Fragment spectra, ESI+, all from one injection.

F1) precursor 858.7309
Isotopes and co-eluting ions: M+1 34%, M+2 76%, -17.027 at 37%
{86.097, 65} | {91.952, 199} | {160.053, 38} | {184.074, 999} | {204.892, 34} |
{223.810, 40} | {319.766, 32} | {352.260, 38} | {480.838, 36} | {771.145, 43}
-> ether phosphatidylcholine; PC O-42:1; C50H100NO7P; [M+H]+. Eluted at 19.2 min. Collision energy 27.5.
Peaks:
86.097 = C5H12N+
184.074 = C5H15NO4P+

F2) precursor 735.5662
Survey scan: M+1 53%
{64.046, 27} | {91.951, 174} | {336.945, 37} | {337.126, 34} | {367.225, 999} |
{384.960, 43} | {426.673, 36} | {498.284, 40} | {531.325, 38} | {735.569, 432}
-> No confident match or formula. Eluted at 19.2 min. Collision energy 27.5.

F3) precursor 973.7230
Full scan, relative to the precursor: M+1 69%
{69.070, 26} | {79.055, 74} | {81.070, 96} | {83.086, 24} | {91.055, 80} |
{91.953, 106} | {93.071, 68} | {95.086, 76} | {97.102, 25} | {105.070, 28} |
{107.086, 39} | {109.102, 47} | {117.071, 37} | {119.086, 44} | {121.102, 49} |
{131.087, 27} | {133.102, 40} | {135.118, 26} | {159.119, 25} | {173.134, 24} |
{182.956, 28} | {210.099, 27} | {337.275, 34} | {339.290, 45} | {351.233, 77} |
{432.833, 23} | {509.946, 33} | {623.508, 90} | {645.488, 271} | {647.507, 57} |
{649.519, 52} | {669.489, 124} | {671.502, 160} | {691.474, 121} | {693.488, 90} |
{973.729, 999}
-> C63H98NaO6+; most likely C63H98O6 as [M+Na]+. No structure assigned. Likely class: Glycerolipids. Eluted at 19.3 min. Collision energy 27.5.
Peaks:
69.070 = C5H9+
79.055 = C6H7+
81.070 = C6H9+
83.086 = C6H11+
91.055 = C7H7+
93.071 = C7H9+
95.086 = C7H11+
97.102 = C7H13+
105.070 = C8H9+
107.086 = C8H11+
109.102 = C8H13+
117.071 = C9H9+
119.086 = C9H11+
121.102 = C9H13+
133.102 = C10H13+
135.118 = C10H15+
173.134 = C13H17+
351.233 = C24H31O2+
623.508 = C41H67O4+
973.729 = precursor

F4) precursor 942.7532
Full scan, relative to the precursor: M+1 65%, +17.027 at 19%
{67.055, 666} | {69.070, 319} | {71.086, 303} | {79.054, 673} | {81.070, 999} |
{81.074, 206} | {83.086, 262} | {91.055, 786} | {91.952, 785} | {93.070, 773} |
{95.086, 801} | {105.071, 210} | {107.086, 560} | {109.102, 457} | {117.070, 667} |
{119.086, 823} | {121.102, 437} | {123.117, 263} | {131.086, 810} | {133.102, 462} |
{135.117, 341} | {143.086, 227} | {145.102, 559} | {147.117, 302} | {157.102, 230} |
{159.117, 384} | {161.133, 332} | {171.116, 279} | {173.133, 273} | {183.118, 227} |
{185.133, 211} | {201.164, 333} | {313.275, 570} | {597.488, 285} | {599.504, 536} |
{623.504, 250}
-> C61H100NO6+; most likely C61H96O6 as [M+NH4]+. No structure assigned. Likely class: Glycerolipids. Eluted at 19.4 min. Collision energy 27.5.
Peaks:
67.055 = C5H7+
69.070 = C5H9+
71.086 = C5H11+
79.054 = C6H7+
81.070 = C6H9+
83.086 = C6H11+
91.055 = C7H7+
93.070 = C7H9+
95.086 = C7H11+
105.071 = C8H9+
107.086 = C8H11+
109.102 = C8H13+
117.070 = C9H9+
119.086 = C9H11+
121.102 = C9H13+
123.117 = C9H15+
131.086 = C10H11+
133.102 = C10H13+
135.117 = C10H15+
143.086 = C11H11+
145.102 = C11H13+
147.117 = C11H15+
157.102 = C12H13+
159.117 = C12H15+
161.133 = C12H17+
171.116 = C13H15+
173.133 = C13H17+
183.118 = C14H15+
185.133 = C14H17+
201.164 = C15H21+
313.275 = C19H37O3+
597.488 = C39H65O4+
599.504 = C39H67O4+
623.504 = C41H67O4+

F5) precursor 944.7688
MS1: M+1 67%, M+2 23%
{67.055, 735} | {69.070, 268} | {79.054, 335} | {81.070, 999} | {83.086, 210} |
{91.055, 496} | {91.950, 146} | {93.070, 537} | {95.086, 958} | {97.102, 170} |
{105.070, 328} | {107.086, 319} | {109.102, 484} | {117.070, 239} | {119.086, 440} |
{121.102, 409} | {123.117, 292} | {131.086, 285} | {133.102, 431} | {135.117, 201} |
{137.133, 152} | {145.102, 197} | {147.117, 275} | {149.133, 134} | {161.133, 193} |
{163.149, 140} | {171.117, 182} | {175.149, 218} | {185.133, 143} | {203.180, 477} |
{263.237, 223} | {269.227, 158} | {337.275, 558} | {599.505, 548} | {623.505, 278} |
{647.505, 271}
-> Lipid: TG 58:10 (C61H98O6, [M+NH4]+). Eluted at 19.4 min. Collision energy 27.5.
Peaks:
67.055 = C5H7+
69.070 = C5H9+
79.054 = C6H7+
81.070 = C6H9+
83.086 = C6H11+
91.055 = C7H7+
93.070 = C7H9+
95.086 = C7H11+
97.102 = C7H13+
105.070 = C8H9+
107.086 = C8H11+
109.102 = C8H13+
117.070 = C9H9+
119.086 = C9H11+
121.102 = C9H13+
123.117 = C9H15+
131.086 = C10H11+
133.102 = C10H13+
135.117 = C10H15+
137.133 = C10H17+
145.102 = C11H13+
147.117 = C11H15+
149.133 = C11H17+
161.133 = C12H17+
163.149 = C12H19+
171.117 = C13H15+
175.149 = C13H19+
185.133 = C14H17+
203.180 = C15H23+
263.237 = C18H31O+
269.227 = C20H29+
337.275 = C21H37O3+
599.505 = C39H67O4+
623.505 = C41H67O4+
647.505 = C43H67O4+

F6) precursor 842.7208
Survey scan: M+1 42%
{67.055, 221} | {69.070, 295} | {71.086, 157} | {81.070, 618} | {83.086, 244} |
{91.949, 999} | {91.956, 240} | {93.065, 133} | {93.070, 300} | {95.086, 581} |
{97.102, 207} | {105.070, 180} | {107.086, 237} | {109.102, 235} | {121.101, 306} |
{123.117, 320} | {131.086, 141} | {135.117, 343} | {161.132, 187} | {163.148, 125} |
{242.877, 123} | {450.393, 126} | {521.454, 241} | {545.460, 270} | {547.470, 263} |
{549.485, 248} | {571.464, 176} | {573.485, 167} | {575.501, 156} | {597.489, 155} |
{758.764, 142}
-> Level 3: TG 50:5 | C53H92O6 | [M+NH4]+. Sum composition; the individual chains are not resolved. Eluted at 19.4 min. Collision energy 27.5.
Peaks:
67.055 = C5H7+
69.070 = C5H9+
71.086 = C5H11+
81.070 = C6H9+
83.086 = C6H11+
93.070 = C7H9+
95.086 = C7H11+
97.102 = C7H13+
105.070 = C8H9+
107.086 = C8H11+
109.102 = C8H13+
121.101 = C9H13+
123.117 = C9H15+
131.086 = C10H11+
135.117 = C10H15+
161.132 = C12H17+
163.148 = C12H19+
450.393 = C28H52NO3+
545.460 = C35H61O4+
571.464 = C36H61NO4+•
597.489 = C39H65O4+

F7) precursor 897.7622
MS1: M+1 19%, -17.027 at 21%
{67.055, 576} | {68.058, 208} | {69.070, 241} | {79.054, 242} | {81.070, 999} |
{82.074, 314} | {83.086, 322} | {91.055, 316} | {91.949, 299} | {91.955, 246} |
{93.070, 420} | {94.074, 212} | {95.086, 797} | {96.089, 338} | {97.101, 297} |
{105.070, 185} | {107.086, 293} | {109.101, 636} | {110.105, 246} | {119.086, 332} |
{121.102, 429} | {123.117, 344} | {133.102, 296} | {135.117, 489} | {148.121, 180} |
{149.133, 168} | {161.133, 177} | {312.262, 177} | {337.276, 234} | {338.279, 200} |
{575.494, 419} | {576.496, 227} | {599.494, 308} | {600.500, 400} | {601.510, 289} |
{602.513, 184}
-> Composition C56H101N2O6+; not identified further. This ion alone may not settle the call. Eluted at 19.5 min. Collision energy 27.5.
Peaks:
67.055 = C5H7+
69.070 = C5H9+
79.054 = C6H7+
81.070 = C6H9+
83.086 = C6H11+
91.055 = C7H7+
93.070 = C7H9+
95.086 = C7H11+
97.101 = C7H13+
105.070 = C8H9+
107.086 = C8H11+
109.101 = C8H13+
119.086 = C9H11+
121.102 = C9H13+
123.117 = C9H15+
133.102 = C10H13+
135.117 = C10H15+
149.133 = C11H17+
161.133 = C12H17+
337.276 = C21H37O3+
575.494 = C36H65NO4+•
576.496 = C40H64O2+•
599.494 = C38H65NO4+•
600.500 = C38H66NO4+
601.510 = C38H67NO4+•
602.513 = C38H68NO4+

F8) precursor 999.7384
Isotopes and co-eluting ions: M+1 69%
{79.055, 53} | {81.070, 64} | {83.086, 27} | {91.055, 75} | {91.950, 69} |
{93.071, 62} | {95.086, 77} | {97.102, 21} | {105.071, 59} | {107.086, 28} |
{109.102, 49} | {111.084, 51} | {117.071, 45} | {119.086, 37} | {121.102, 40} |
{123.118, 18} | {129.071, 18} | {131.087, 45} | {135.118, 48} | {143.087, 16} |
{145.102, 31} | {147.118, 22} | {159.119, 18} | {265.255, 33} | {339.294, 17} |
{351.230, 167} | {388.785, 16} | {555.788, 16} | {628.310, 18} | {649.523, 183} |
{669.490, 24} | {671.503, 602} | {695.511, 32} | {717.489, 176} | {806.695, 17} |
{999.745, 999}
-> C65H100NaO6+; most likely C65H100O6 as [M+Na]+. No structure assigned. Likely class: Glycerolipids. Eluted at 19.5 min. Collision energy 27.5.
Peaks:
79.055 = C6H7+
81.070 = C6H9+
83.086 = C6H11+
91.055 = C7H7+
93.071 = C7H9+
95.086 = C7H11+
105.071 = C8H9+
107.086 = C8H11+
109.102 = C8H13+
117.071 = C9H9+
119.086 = C9H11+
121.102 = C9H13+
131.087 = C10H11+
135.118 = C10H15+
145.102 = C11H13+
265.255 = C18H33O+
999.745 = precursor

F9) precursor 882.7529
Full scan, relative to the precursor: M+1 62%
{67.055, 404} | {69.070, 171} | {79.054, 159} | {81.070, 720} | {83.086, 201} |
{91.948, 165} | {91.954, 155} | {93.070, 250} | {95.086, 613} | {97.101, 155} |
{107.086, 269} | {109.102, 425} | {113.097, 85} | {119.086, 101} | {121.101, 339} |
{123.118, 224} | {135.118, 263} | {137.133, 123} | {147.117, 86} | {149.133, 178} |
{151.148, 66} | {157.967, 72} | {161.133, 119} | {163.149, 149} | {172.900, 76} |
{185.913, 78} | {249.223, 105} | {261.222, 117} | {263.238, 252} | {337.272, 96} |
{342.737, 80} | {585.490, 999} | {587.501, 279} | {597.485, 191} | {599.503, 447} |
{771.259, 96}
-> Lipid: TG 53:6 (C56H96O6, [M+NH4]+). Eluted at 19.6 min. Collision energy 27.5.
Peaks:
67.055 = C5H7+
69.070 = C5H9+
79.054 = C6H7+
81.070 = C6H9+
83.086 = C6H11+
93.070 = C7H9+
95.086 = C7H11+
97.101 = C7H13+
107.086 = C8H11+
109.102 = C8H13+
113.097 = C7H13O+
119.086 = C9H11+
121.101 = C9H13+
123.118 = C9H15+
135.118 = C10H15+
137.133 = C10H17+
147.117 = C11H15+
149.133 = C11H17+
151.148 = C11H19+
161.133 = C12H17+
163.149 = C12H19+
249.223 = C17H29O+
261.222 = C18H29O+
263.238 = C18H31O+
585.490 = C38H65O4+
599.503 = C39H67O4+

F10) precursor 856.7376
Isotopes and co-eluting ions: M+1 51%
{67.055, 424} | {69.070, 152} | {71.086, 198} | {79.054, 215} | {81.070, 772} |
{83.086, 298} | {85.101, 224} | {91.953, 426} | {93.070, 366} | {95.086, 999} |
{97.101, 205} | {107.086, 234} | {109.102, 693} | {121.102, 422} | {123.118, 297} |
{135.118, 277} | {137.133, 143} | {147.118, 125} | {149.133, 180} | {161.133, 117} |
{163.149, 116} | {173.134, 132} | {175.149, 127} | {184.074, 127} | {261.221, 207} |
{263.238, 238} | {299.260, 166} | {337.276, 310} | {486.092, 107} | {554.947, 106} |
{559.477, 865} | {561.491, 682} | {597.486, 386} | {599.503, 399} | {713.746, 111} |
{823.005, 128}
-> triacylglycerol; TG 51:5; C54H94O6; [M+NH4]+. Eluted at 19.6 min. Collision energy 27.5.
Peaks:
67.055 = C5H7+
69.070 = C5H9+
71.086 = C5H11+
79.054 = C6H7+
81.070 = C6H9+
83.086 = C6H11+
85.101 = C6H13+
93.070 = C7H9+
95.086 = C7H11+
97.101 = C7H13+
107.086 = C8H11+
109.102 = C8H13+
121.102 = C9H13+
123.118 = C9H15+
135.118 = C10H15+
137.133 = C10H17+
147.118 = C11H15+
149.133 = C11H17+
161.133 = C12H17+
163.149 = C12H19+
173.134 = C13H17+
175.149 = C13H19+
261.221 = C18H29O+
263.238 = C18H31O+
299.260 = C18H35O3+
337.276 = C21H37O3+
559.477 = C36H63O4+
561.491 = C36H65O4+
597.486 = C39H65O4+
599.503 = C39H67O4+

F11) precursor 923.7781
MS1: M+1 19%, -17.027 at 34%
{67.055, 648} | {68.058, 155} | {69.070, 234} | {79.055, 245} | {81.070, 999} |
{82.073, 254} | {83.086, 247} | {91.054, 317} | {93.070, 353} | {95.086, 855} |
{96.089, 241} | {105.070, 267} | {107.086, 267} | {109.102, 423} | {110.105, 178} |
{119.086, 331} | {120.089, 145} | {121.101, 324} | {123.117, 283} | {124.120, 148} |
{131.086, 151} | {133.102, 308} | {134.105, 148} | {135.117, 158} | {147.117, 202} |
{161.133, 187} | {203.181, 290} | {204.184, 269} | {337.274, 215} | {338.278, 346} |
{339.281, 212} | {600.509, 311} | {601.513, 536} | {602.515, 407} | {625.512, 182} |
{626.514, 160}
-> Composition C58H103N2O6+; not identified further. This ion alone may not settle the call. Eluted at 19.7 min. Collision energy 27.5.
Peaks:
67.055 = C5H7+
69.070 = C5H9+
79.055 = C6H7+
81.070 = C6H9+
83.086 = C6H11+
91.054 = C7H7+
93.070 = C7H9+
95.086 = C7H11+
105.070 = C8H9+
107.086 = C8H11+
109.102 = C8H13+
119.086 = C9H11+
121.101 = C9H13+
123.117 = C9H15+
131.086 = C10H11+
133.102 = C10H13+
135.117 = C10H15+
147.117 = C11H15+
161.133 = C12H17+
203.181 = C15H23+
337.274 = C21H37O3+
339.281 = C23H35N2+
601.513 = C34H69N2O6+
602.515 = C38H68NO4+
625.512 = C40H67NO4+•
626.514 = C40H68NO4+

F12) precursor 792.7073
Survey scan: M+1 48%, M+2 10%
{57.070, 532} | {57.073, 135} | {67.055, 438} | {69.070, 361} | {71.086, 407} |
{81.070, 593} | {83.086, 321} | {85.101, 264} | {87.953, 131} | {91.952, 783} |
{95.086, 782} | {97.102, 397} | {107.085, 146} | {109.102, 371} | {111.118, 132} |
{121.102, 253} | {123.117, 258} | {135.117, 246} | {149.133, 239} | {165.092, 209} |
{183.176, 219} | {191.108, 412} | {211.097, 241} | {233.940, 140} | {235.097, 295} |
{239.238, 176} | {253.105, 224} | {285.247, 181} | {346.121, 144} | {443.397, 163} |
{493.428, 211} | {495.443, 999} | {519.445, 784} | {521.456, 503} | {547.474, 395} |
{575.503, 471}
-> Level 3: TG 46:2 | C49H90O6 | [M+NH4]+. Eluted at 19.7 min. Collision energy 27.5.
Peaks:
57.070 = C4H9+
67.055 = C5H7+
69.070 = C5H9+
71.086 = C5H11+
81.070 = C6H9+
83.086 = C6H11+
85.101 = C6H13+
95.086 = C7H11+
97.102 = C7H13+
107.085 = C8H11+
109.102 = C8H13+
111.118 = C8H15+
121.102 = C9H13+
123.117 = C9H15+
135.117 = C10H15+
149.133 = C11H17+
165.092 = C10H13O2+
183.176 = C12H23O+
191.108 = C12H15O2+
211.097 = C11H15O4+
235.097 = C13H15O4+
239.238 = C16H31O+
285.247 = C20H31N+•
493.428 = C31H57O4+
495.443 = C31H59O4+
519.445 = C33H59O4+
521.456 = C33H61O4+
547.474 = C35H63O4+
575.503 = C37H67O4+

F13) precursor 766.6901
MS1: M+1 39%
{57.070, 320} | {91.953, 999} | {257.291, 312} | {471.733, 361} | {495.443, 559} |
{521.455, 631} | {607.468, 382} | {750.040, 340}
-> [M+NH4]+ of TG 44:1, C47H88O6 (rule-based lipid annotation). Eluted at 19.7 min. Collision energy 27.5.
Peaks:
57.070 = C4H9+
495.443 = C31H59O4+
521.455 = C33H61O4+

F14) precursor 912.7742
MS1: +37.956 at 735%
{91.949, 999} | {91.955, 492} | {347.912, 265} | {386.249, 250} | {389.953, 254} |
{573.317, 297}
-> Unassigned. Eluted at 19.8 min. Collision energy 27.5.

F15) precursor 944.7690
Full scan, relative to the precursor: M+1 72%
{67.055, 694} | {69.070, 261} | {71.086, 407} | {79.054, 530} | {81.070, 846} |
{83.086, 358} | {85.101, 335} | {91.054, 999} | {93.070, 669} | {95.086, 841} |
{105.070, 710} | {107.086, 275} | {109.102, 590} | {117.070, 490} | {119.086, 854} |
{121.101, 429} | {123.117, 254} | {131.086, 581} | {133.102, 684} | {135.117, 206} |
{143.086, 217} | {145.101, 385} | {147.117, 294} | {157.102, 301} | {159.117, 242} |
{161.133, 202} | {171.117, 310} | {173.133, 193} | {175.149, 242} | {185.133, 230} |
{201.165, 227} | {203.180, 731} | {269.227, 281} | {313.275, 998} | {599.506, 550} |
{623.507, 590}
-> Level 3: TG 58:10 | C61H98O6 | [M+NH4]+. Eluted at 19.8 min. Collision energy 27.5.
Peaks:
67.055 = C5H7+
69.070 = C5H9+
71.086 = C5H11+
79.054 = C6H7+
81.070 = C6H9+
83.086 = C6H11+
85.101 = C6H13+
91.054 = C7H7+
93.070 = C7H9+
95.086 = C7H11+
105.070 = C8H9+
107.086 = C8H11+
109.102 = C8H13+
117.070 = C9H9+
119.086 = C9H11+
121.101 = C9H13+
123.117 = C9H15+
131.086 = C10H11+
133.102 = C10H13+
135.117 = C10H15+
143.086 = C11H11+
145.101 = C11H13+
147.117 = C11H15+
157.102 = C12H13+
159.117 = C12H15+
161.133 = C12H17+
171.117 = C13H15+
173.133 = C13H17+
175.149 = C13H19+
185.133 = C14H17+
201.165 = C15H21+
203.180 = C15H23+
269.227 = C20H29+
313.275 = C19H37O3+
599.506 = C39H67O4+
623.507 = C41H67O4+

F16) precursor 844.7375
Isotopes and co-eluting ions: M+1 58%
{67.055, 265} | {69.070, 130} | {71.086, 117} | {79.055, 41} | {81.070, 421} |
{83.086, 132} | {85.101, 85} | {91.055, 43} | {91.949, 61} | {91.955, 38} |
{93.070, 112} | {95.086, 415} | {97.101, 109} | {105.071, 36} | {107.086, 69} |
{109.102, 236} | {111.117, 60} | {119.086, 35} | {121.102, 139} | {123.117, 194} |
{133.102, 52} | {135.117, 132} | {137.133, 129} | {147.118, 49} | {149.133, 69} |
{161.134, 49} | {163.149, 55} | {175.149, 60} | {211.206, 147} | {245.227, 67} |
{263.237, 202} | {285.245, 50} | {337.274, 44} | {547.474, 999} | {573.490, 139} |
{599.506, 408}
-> Level 3: TG 50:4 | C53H94O6 | [M+NH4]+. Eluted at 19.8 min. Collision energy 27.5.
Peaks:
67.055 = C5H7+
69.070 = C5H9+
71.086 = C5H11+
79.055 = C6H7+
81.070 = C6H9+
83.086 = C6H11+
85.101 = C6H13+
91.055 = C7H7+
93.070 = C7H9+
95.086 = C7H11+
97.101 = C7H13+
107.086 = C8H11+
109.102 = C8H13+
111.117 = C8H15+
121.102 = C9H13+
123.117 = C9H15+
133.102 = C10H13+
135.117 = C10H15+
137.133 = C10H17+
147.118 = C11H15+
149.133 = C11H17+
161.134 = C12H17+
163.149 = C12H19+
175.149 = C13H19+
211.206 = C14H27O+
245.227 = C18H29+
263.237 = C18H31O+
285.245 = C17H33O3+
337.274 = C21H37O3+
547.474 = C35H63O4+
573.490 = C37H65O4+
599.506 = C39H67O4+

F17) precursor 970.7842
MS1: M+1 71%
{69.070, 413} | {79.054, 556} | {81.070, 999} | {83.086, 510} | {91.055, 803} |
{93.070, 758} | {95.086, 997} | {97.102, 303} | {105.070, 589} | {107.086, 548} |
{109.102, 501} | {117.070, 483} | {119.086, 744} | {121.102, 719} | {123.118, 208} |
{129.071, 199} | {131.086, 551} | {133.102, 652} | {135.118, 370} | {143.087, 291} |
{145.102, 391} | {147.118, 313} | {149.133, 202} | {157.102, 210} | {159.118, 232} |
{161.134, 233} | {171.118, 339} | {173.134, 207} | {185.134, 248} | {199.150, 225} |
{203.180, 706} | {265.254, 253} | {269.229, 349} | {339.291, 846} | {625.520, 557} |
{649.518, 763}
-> Best ion formula, uncertain: C63H104NO6+. Eluted at 19.8 min. Collision energy 27.5.
Peaks:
69.070 = C5H9+
79.054 = C6H7+
81.070 = C6H9+
83.086 = C6H11+
91.055 = C7H7+
93.070 = C7H9+
95.086 = C7H11+
97.102 = C7H13+
105.070 = C8H9+
107.086 = C8H11+
109.102 = C8H13+
117.070 = C9H9+
119.086 = C9H11+
121.102 = C9H13+
123.118 = C9H15+
129.071 = C10H9+
131.086 = C10H11+
133.102 = C10H13+
135.118 = C10H15+
143.087 = C11H11+
145.102 = C11H13+
147.118 = C11H15+
149.133 = C11H17+
157.102 = C12H13+
159.118 = C12H15+
161.134 = C12H17+
171.118 = C13H15+
173.134 = C13H17+
185.134 = C14H17+
199.150 = C15H19+
203.180 = C15H23+
265.254 = C18H33O+
269.229 = C20H29+
339.291 = C21H39O3+
625.520 = C41H69O4+
649.518 = C43H69O4+

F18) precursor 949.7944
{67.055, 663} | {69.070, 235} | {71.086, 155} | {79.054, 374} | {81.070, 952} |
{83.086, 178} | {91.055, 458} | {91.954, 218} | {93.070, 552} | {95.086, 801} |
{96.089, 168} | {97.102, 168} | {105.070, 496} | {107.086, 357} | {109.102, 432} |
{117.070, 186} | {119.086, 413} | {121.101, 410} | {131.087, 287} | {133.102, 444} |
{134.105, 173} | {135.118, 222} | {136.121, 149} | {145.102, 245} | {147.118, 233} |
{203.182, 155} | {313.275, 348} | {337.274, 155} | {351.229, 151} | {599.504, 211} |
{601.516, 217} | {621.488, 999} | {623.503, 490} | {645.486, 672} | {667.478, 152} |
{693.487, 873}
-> Composition C60H105N2O6+; not identified further. This ion alone may not settle the call. Eluted at 19.8 min. Collision energy 27.5.
Peaks:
67.055 = C5H7+
69.070 = C5H9+
71.086 = C5H11+
79.054 = C6H7+
81.070 = C6H9+
83.086 = C6H11+
91.055 = C7H7+
93.070 = C7H9+
95.086 = C7H11+
97.102 = C7H13+
105.070 = C8H9+
107.086 = C8H11+
109.102 = C8H13+
117.070 = C9H9+
119.086 = C9H11+
121.101 = C9H13+
131.087 = C10H11+
133.102 = C10H13+
135.118 = C10H15+
145.102 = C11H13+
147.118 = C11H15+
313.275 = C19H37O3+
337.274 = C21H37O3+
351.229 = C19H31N2O4+
601.516 = C34H69N2O6+
645.486 = C38H65N2O6+
667.478 = C41H65NO6+•

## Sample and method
Species: Mus musculus
MS platform: Thermo Q Exactive Orbitrap
Study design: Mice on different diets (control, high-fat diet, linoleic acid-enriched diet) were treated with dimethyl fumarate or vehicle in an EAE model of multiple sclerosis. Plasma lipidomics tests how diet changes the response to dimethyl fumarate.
Treatment: dimethyl fumarate
Medium: control diet
Material: blood plasma
Run details: sample source: Plasma; diet: ctrl
Title: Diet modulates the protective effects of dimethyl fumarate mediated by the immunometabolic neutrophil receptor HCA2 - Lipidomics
